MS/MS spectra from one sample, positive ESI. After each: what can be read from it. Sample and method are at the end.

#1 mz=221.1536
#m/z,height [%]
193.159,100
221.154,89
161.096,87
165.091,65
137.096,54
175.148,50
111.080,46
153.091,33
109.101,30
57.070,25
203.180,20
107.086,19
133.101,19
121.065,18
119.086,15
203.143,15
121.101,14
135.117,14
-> Likely formula C14H20O2 ([M+H]+, ion C14H21O2+). Confidence 0.79. Eluted at 7.0 min.
Ranked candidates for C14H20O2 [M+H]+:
- 0.16 2,6-Di-tert-butyl-1,4-benzoquinone, CC(C)(C)C1=CC(=O)C=C(C(C)(C)C)C1=O
- 0.07 3,5-Di-tert-butyl-o-benzoquinone, CC(C)(C)C1=CC(=O)C(=O)C(C(C)(C)C)=C1
- 0.05 CC(C)(C)C1=CC(=O)C(C(C)(C)C)=CC1=O
- 0.72 something else
Peak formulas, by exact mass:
- 57.070 = C4H9+
- 107.086 = C8H11+
- 109.101 = C8H13+
- 111.080 = C7H11O+
- 119.086 = C9H11+
- 121.065 = C8H9O+
- 121.101 = C9H13+
- 133.101 = C10H13+
- 135.117 = C10H15+
- 137.096 = C9H13O+
- 153.091 = C9H13O2+
- 161.096 = C11H13O+
- 165.091 = C10H13O2+
- 175.148 = C13H19+
- 193.159 = C13H21O+
- 203.143 = C14H19O+
- 221.154 = C14H21O2+ precursor

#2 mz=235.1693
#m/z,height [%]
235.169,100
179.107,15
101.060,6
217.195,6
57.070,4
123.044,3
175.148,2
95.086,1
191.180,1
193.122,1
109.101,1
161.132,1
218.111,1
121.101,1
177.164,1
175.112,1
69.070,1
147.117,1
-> Likely formula C15H22O2 ([M+H]+, ion C15H23O2+). Confidence 0.98. Eluted at 7.0 min.
Peak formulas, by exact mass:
- 57.070 = C4H9+
- 69.070 = C5H9+
- 95.086 = C7H11+
- 101.060 = C5H9O2+
- 109.101 = C8H13+
- 121.101 = C9H13+
- 123.044 = C7H7O2+
- 147.117 = C11H15+
- 161.132 = C12H17+
- 175.112 = C12H15O+
- 175.148 = C13H19+
- 177.164 = C13H21+
- 179.107 = C11H15O2+
- 191.180 = C14H23+
- 193.122 = C12H17O2+
- 235.169 = C15H23O2+ precursor

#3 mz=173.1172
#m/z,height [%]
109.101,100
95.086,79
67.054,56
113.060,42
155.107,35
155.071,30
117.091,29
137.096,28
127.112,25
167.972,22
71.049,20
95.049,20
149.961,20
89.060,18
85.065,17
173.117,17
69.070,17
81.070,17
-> Composition C9H17O3+; not identified further. Confidence 1.00. Eluted at 7.0 min.
Peak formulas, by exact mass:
- 67.054 = C5H7+
- 69.070 = C5H9+
- 71.049 = C4H7O+
- 81.070 = C6H9+
- 85.065 = C5H9O+
- 89.060 = C4H9O2+
- 95.049 = C6H7O+
- 95.086 = C7H11+
- 109.101 = C8H13+
- 113.060 = C6H9O2+
- 117.091 = C6H13O2+
- 127.112 = C8H15O+
- 137.096 = C9H13O+
- 155.107 = C9H15O2+
- 173.117 = C9H17O3+ precursor

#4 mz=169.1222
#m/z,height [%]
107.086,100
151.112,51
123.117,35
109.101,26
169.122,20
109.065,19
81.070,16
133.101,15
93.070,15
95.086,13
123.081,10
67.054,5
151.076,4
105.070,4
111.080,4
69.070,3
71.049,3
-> Composition C10H17O2+; not identified further. Confidence 1.00. Eluted at 7.0 min.
Peak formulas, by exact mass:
- 67.054 = C5H7+
- 81.070 = C6H9+
- 93.070 = C7H9+
- 95.086 = C7H11+
- 105.070 = C8H9+
- 107.086 = C8H11+
- 109.065 = C7H9O+
- 109.101 = C8H13+
- 111.080 = C7H11O+
- 123.081 = C8H11O+
- 123.117 = C9H15+
- 133.101 = C10H13+
- 151.112 = C10H15O+
- 169.122 = C10H17O2+ precursor

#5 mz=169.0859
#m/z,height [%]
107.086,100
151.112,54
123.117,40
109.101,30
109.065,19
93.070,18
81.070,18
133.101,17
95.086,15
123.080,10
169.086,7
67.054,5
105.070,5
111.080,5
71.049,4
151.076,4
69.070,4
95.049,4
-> Likely formula C9H12O3 ([M+H]+, ion C9H13O3+). Confidence 0.92. Eluted at 7.0 min.
Peak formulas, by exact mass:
- 67.054 = C5H7+
- 71.049 = C4H7O+
- 81.070 = C6H9+
- 93.070 = C7H9+
- 95.086 = C7H11+
- 105.070 = C8H9+
- 107.086 = C8H11+
- 109.065 = C7H9O+
- 111.080 = C7H11O+
- 123.080 = C8H11O+
- 151.076 = C9H11O2+
- 169.086 = C9H13O3+ precursor

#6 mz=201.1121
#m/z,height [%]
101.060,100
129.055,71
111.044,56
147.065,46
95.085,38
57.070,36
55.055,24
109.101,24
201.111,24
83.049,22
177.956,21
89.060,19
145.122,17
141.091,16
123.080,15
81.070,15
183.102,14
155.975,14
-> Unknown. Eluted at 7.0 min.

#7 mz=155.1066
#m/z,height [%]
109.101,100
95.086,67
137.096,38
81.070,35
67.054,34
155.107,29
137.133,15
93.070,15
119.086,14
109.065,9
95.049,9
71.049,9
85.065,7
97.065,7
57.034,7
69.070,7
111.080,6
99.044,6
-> Composition C9H15O2+; not identified further. Confidence 1.00. Eluted at 7.1 min.
Peak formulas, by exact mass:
- 57.034 = C3H5O+
- 67.054 = C5H7+
- 69.070 = C5H9+
- 71.049 = C4H7O+
- 81.070 = C6H9+
- 85.065 = C5H9O+
- 93.070 = C7H9+
- 95.049 = C6H7O+
- 95.086 = C7H11+
- 97.065 = C6H9O+
- 99.044 = C5H7O2+
- 109.065 = C7H9O+
- 109.101 = C8H13+
- 111.080 = C7H11O+
- 119.086 = C9H11+
- 137.096 = C9H13O+
- 155.107 = C9H15O2+ precursor

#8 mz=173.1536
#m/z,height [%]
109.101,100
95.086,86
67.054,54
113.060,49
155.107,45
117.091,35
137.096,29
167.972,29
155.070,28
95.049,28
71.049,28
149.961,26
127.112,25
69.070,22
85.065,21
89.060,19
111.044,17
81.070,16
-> Likely formula C10H20O2 ([M+H]+, ion C10H21O2+). Confidence 0.95. Eluted at 7.1 min.
Peak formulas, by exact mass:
- 67.054 = C5H7+
- 69.070 = C5H9+
- 71.049 = C4H7O+
- 81.070 = C6H9+
- 85.065 = C5H9O+
- 95.086 = C7H11+
- 109.101 = C8H13+
- 117.091 = C6H13O2+
- 127.112 = C8H15O+

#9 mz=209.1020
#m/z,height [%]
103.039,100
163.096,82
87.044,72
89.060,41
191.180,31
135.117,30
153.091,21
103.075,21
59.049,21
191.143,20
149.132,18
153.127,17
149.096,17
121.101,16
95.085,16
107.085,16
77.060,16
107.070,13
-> Unknown. Eluted at 7.1 min.

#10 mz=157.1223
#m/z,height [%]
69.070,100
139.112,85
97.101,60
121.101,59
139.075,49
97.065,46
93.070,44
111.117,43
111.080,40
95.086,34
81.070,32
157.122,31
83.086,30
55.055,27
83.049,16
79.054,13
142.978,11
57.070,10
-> Likely formula C9H16O2 ([M+H]+, ion C9H17O2+). Class: Lactones. Confidence 0.93. Eluted at 7.1 min.
Ranked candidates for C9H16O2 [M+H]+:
- 0.10 Delta-nonalactone, CCCCC1CCCC(=O)O1
- 0.08 Allyl hexanoate, C=CCOC(=O)CCCCC
- 0.06 Hept-trans-2-en-1-yl acetate, CCCCC=CCOC(C)=O
- 0.06 8-ethyloxocan-2-one, CCC1CCCCCC(=O)O1
- 0.05 -Nonanolactone, CCCCCC1CCC(=O)O1
- 0.65 something else
Peak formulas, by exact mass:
- 55.055 = C4H7+
- 57.070 = C4H9+
- 69.070 = C5H9+
- 79.054 = C6H7+
- 81.070 = C6H9+
- 83.049 = C5H7O+
- 83.086 = C6H11+
- 93.070 = C7H9+
- 95.086 = C7H11+
- 97.065 = C6H9O+
- 97.101 = C7H13+
- 111.080 = C7H11O+
- 111.117 = C8H15+
- 121.101 = C9H13+
- 139.112 = C9H15O+
- 157.122 = C9H17O2+ precursor

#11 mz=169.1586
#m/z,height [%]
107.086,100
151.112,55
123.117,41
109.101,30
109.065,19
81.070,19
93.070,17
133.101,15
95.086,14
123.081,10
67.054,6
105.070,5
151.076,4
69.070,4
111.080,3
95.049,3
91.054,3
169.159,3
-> Likely formula C11H20O ([M+H]+, ion C11H21O+). Confidence 0.90. Eluted at 7.1 min.
Peak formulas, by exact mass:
- 67.054 = C5H7+
- 81.070 = C6H9+
- 95.086 = C7H11+
- 107.086 = C8H11+
- 109.101 = C8H13+
- 123.117 = C9H15+
- 169.159 = C11H21O+ precursor

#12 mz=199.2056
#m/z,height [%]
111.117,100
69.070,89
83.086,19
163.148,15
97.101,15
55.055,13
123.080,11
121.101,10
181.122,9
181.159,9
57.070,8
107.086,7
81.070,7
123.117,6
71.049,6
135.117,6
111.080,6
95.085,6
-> Likely formula C13H26O ([M+H]+, ion C13H27O+). Confidence 0.96. Eluted at 7.1 min.
Peak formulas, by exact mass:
- 55.055 = C4H7+
- 57.070 = C4H9+
- 69.070 = C5H9+
- 71.049 = C4H7O+
- 81.070 = C6H9+
- 83.086 = C6H11+
- 95.085 = C7H11+
- 97.101 = C7H13+
- 111.117 = C8H15+

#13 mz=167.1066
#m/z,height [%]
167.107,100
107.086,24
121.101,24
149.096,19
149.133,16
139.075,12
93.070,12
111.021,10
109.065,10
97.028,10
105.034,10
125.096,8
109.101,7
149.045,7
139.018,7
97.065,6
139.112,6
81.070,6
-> Composition C10H15O2+; not identified further. Confidence 1.00. Eluted at 7.2 min.
Peak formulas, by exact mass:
- 81.070 = C6H9+
- 93.070 = C7H9+
- 97.028 = C5H5O2+
- 97.065 = C6H9O+
- 105.034 = C7H5O+
- 107.086 = C8H11+
- 109.065 = C7H9O+
- 109.101 = C8H13+
- 121.101 = C9H13+
- 125.096 = C8H13O+
- 139.075 = C8H11O2+
- 139.112 = C9H15O+
- 149.096 = C10H13O+
- 167.107 = C10H15O2+ precursor

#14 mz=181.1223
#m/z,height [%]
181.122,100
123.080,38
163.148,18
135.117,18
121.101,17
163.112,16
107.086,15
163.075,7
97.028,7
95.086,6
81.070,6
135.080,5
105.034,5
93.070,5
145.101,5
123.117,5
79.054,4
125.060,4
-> Composition C11H17O2+; not identified further. Confidence 1.00. Eluted at 7.2 min.
Ranked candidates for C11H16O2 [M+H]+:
- 0.09 Dihydroactinidiolide, CC1(C)CCCC2(C)OC(=O)C=C12
- 0.04 CC1=C(C)C2(C)CC(=O)OC2(C)C1
- 0.87 something else
Peak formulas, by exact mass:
- 79.054 = C6H7+
- 81.070 = C6H9+
- 93.070 = C7H9+
- 95.086 = C7H11+
- 97.028 = C5H5O2+
- 107.086 = C8H11+
- 121.101 = C9H13+
- 123.080 = C8H11O+
- 123.117 = C9H15+
- 125.060 = C7H9O2+
- 135.080 = C9H11O+
- 135.117 = C10H15+
- 145.101 = C11H13+
- 163.112 = C11H15O+
- 181.122 = C11H17O2+ precursor

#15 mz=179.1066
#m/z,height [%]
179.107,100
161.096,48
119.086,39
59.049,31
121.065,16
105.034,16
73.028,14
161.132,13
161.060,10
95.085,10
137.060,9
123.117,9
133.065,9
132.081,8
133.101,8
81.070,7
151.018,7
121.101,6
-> Composition C11H15O2+; not identified further. Confidence 1.00. Eluted at 7.2 min.
Peak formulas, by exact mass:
- 59.049 = C3H7O+
- 73.028 = C3H5O2+
- 81.070 = C6H9+
- 95.085 = C7H11+
- 105.034 = C7H5O+
- 119.086 = C9H11+
- 121.065 = C8H9O+
- 121.101 = C9H13+
- 123.117 = C9H15+
- 133.065 = C9H9O+
- 133.101 = C10H13+
- 137.060 = C8H9O2+
- 161.096 = C11H13O+
- 179.107 = C11H15O2+ precursor

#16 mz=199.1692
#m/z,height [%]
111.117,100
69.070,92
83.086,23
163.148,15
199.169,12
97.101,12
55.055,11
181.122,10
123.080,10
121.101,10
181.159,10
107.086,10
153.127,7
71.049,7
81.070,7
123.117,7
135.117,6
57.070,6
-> Likely formula C12H22O2 ([M+H]+, ion C12H23O2+). Confidence 0.70. Eluted at 7.2 min.
Peak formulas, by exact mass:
- 55.055 = C4H7+
- 57.070 = C4H9+
- 69.070 = C5H9+
- 71.049 = C4H7O+
- 81.070 = C6H9+
- 83.086 = C6H11+
- 97.101 = C7H13+
- 107.086 = C8H11+
- 111.117 = C8H15+
- 121.101 = C9H13+
- 123.117 = C9H15+
- 135.117 = C10H15+
- 153.127 = C10H17O+
- 163.148 = C12H19+
- 181.159 = C12H21O+
- 199.169 = C12H23O2+ precursor

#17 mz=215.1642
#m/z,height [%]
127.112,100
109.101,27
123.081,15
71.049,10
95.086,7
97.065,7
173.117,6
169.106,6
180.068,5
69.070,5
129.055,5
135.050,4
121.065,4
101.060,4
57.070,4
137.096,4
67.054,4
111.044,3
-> Composition C12H23O3+; not identified further. Confidence 0.99. Eluted at 7.2 min.
Peak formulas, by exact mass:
- 69.070 = C5H9+
- 71.049 = C4H7O+
- 95.086 = C7H11+
- 97.065 = C6H9O+
- 109.101 = C8H13+
- 127.112 = C8H15O+
- 129.055 = C6H9O3+
- 173.117 = C9H17O3+

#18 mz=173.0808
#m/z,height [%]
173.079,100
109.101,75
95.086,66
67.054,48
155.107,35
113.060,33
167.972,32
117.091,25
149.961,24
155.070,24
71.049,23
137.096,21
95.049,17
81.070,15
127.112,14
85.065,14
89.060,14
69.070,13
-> Not annotated. Eluted at 7.2 min.

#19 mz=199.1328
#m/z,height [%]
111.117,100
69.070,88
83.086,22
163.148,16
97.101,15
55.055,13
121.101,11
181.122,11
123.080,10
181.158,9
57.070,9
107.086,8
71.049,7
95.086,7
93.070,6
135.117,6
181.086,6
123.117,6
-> Composition C11H19O3+; not identified further. Confidence 0.99. Eluted at 7.2 min.
Peak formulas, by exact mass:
- 55.055 = C4H7+
- 57.070 = C4H9+
- 69.070 = C5H9+
- 71.049 = C4H7O+
- 83.086 = C6H11+
- 93.070 = C7H9+
- 95.086 = C7H11+
- 97.101 = C7H13+
- 107.086 = C8H11+
- 111.117 = C8H15+
- 121.101 = C9H13+
- 123.080 = C8H11O+
- 123.117 = C9H15+
- 135.117 = C10H15+
- 181.122 = C11H17O2+

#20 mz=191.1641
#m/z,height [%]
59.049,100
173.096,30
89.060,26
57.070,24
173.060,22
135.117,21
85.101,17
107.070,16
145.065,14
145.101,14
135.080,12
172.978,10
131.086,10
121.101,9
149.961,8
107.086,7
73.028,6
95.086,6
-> Likely formula C10H22O3 ([M+H]+, ion C10H23O3+). Class: Organooxygen compounds. Confidence 0.96. Eluted at 7.3 min.
Peak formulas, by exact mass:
- 57.070 = C4H9+
- 59.049 = C3H7O+
- 73.028 = C3H5O2+
- 85.101 = C6H13+
- 89.060 = C4H9O2+
- 95.086 = C7H11+
- 107.070 = C4H11O3+
- 107.086 = C8H11+
- 121.101 = C9H13+

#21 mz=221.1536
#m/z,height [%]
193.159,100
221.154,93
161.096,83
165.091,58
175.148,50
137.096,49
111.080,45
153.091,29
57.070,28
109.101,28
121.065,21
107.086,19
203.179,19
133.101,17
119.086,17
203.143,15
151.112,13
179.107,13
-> Likely formula C14H20O2 ([M+H]+, ion C14H21O2+). Confidence 0.79. Eluted at 7.3 min.
Ranked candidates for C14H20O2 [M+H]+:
- 0.16 2,6-Di-tert-butyl-1,4-benzoquinone, CC(C)(C)C1=CC(=O)C=C(C(C)(C)C)C1=O
- 0.07 3,5-Di-tert-butyl-o-benzoquinone, CC(C)(C)C1=CC(=O)C(=O)C(C(C)(C)C)=C1
- 0.05 CC(C)(C)C1=CC(=O)C(C(C)(C)C)=CC1=O
- 0.72 something else
Peak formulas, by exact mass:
- 57.070 = C4H9+
- 107.086 = C8H11+
- 109.101 = C8H13+
- 111.080 = C7H11O+
- 119.086 = C9H11+
- 121.065 = C8H9O+
- 133.101 = C10H13+
- 137.096 = C9H13O+
- 151.112 = C10H15O+
- 153.091 = C9H13O2+
- 161.096 = C11H13O+
- 165.091 = C10H13O2+
- 175.148 = C13H19+
- 179.107 = C11H15O2+
- 193.159 = C13H21O+
- 203.143 = C14H19O+
- 221.154 = C14H21O2+ precursor

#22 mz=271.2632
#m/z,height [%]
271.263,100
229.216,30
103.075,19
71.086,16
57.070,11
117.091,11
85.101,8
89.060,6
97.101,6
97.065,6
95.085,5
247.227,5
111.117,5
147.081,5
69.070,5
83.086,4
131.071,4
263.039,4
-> Likely formula C17H34O2 ([M+H]+, ion C17H35O2+). Class: Fatty Acyls. Confidence 0.94. Eluted at 7.3 min.
Ranked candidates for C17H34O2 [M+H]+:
- 0.19 Isopropyl myristate, CCCCCCCCCCCCCC(=O)OC(C)C
- 0.06 Propyl tetradecanoate, CCCCCCCCCCCCCC(=O)OCCC
- 0.75 something else
Peak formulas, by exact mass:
- 57.070 = C4H9+
- 69.070 = C5H9+
- 71.086 = C5H11+
- 83.086 = C6H11+
- 85.101 = C6H13+
- 95.085 = C7H11+
- 97.065 = C6H9O+
- 97.101 = C7H13+
- 103.075 = C5H11O2+
- 111.117 = C8H15+
- 117.091 = C6H13O2+
- 229.216 = C14H29O2+
- 271.263 = C17H35O2+ precursor

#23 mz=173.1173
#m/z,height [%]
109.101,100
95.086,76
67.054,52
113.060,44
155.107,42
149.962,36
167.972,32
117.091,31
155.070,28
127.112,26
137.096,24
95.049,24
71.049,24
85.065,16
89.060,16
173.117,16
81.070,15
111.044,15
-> Composition C9H17O3+; not identified further. Confidence 1.00. Eluted at 7.3 min.
Peak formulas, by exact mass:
- 67.054 = C5H7+
- 71.049 = C4H7O+
- 81.070 = C6H9+
- 85.065 = C5H9O+
- 89.060 = C4H9O2+
- 95.049 = C6H7O+
- 95.086 = C7H11+
- 109.101 = C8H13+
- 111.044 = C6H7O2+
- 113.060 = C6H9O2+
- 117.091 = C6H13O2+
- 127.112 = C8H15O+
- 137.096 = C9H13O+
- 155.107 = C9H15O2+
- 173.117 = C9H17O3+ precursor

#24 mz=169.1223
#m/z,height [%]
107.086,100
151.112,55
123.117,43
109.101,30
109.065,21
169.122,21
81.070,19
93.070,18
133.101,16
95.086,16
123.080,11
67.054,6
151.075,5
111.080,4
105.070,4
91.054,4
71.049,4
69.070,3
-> Likely formula C10H16O2 ([M+H]+, ion C10H17O2+). Confidence 0.97. Eluted at 7.3 min.
Peak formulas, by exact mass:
- 67.054 = C5H7+
- 81.070 = C6H9+
- 93.070 = C7H9+
- 95.086 = C7H11+
- 105.070 = C8H9+
- 107.086 = C8H11+
- 109.065 = C7H9O+
- 109.101 = C8H13+
- 111.080 = C7H11O+
- 123.080 = C8H11O+
- 123.117 = C9H15+
- 133.101 = C10H13+
- 151.112 = C10H15O+
- 169.122 = C10H17O2+ precursor

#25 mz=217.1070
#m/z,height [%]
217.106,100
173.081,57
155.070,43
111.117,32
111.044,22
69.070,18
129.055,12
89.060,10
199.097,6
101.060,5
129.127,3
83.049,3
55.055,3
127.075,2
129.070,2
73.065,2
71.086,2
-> Ion formula probably C10H17O5+. Confidence 0.82. Eluted at 7.4 min.
Peak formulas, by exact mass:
- 55.055 = C4H7+
- 69.070 = C5H9+
- 83.049 = C5H7O+
- 89.060 = C4H9O2+
- 101.060 = C5H9O2+
- 111.044 = C6H7O2+
- 111.117 = C8H15+
- 129.055 = C6H9O3+
- 129.127 = C8H17O+
- 155.070 = C8H11O3+
- 173.081 = C8H13O4+
- 199.097 = C10H15O4+
- 217.106 = C10H17O5+ precursor

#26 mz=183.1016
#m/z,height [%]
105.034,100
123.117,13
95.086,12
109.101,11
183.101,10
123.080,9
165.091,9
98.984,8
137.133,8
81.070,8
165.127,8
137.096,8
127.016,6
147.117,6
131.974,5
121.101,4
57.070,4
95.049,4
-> Composition C10H15O3+; not identified further. Confidence 0.99. Eluted at 7.4 min.
Peak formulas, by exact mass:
- 57.070 = C4H9+
- 81.070 = C6H9+
- 95.049 = C6H7O+
- 95.086 = C7H11+
- 105.034 = C7H5O+
- 109.101 = C8H13+
- 121.101 = C9H13+
- 123.080 = C8H11O+
- 137.096 = C9H13O+
- 165.091 = C10H13O2+
- 183.101 = C10H15O3+ precursor

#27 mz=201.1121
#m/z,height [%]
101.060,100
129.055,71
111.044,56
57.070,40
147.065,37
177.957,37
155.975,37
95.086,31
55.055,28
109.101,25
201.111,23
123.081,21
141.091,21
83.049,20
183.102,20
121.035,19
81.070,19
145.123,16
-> Unknown. Eluted at 7.4 min.

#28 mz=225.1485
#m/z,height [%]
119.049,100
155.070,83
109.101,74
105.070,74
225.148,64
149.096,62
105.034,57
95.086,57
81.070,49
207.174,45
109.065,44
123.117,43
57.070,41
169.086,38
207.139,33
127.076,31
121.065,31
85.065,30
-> Composition C13H21O3+; not identified further. Confidence 1.00. Eluted at 7.4 min.
Peak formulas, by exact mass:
- 57.070 = C4H9+
- 81.070 = C6H9+
- 85.065 = C5H9O+
- 95.086 = C7H11+
- 105.034 = C7H5O+
- 105.070 = C8H9+
- 109.065 = C7H9O+
- 109.101 = C8H13+
- 119.049 = C8H7O+
- 121.065 = C8H9O+
- 123.117 = C9H15+
- 127.076 = C7H11O2+
- 149.096 = C10H13O+
- 155.070 = C8H11O3+
- 169.086 = C9H13O3+
- 207.139 = C13H19O2+
- 225.148 = C13H21O3+ precursor

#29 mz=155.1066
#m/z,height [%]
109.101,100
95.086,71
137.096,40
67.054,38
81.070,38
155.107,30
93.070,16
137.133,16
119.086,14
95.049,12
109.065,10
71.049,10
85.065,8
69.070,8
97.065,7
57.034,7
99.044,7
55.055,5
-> Composition C9H15O2+; not identified further. Confidence 1.00. Eluted at 7.4 min.
Peak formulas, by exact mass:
- 55.055 = C4H7+
- 57.034 = C3H5O+
- 67.054 = C5H7+
- 69.070 = C5H9+
- 71.049 = C4H7O+
- 81.070 = C6H9+
- 85.065 = C5H9O+
- 93.070 = C7H9+
- 95.049 = C6H7O+
- 95.086 = C7H11+
- 97.065 = C6H9O+
- 99.044 = C5H7O2+
- 109.065 = C7H9O+
- 109.101 = C8H13+
- 119.086 = C9H11+
- 137.096 = C9H13O+
- 155.107 = C9H15O2+ precursor

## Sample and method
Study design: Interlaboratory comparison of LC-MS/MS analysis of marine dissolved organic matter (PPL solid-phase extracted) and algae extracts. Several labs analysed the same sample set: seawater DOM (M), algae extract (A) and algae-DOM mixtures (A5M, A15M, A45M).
Run details: run type: blank; method: laboratory 24
Project: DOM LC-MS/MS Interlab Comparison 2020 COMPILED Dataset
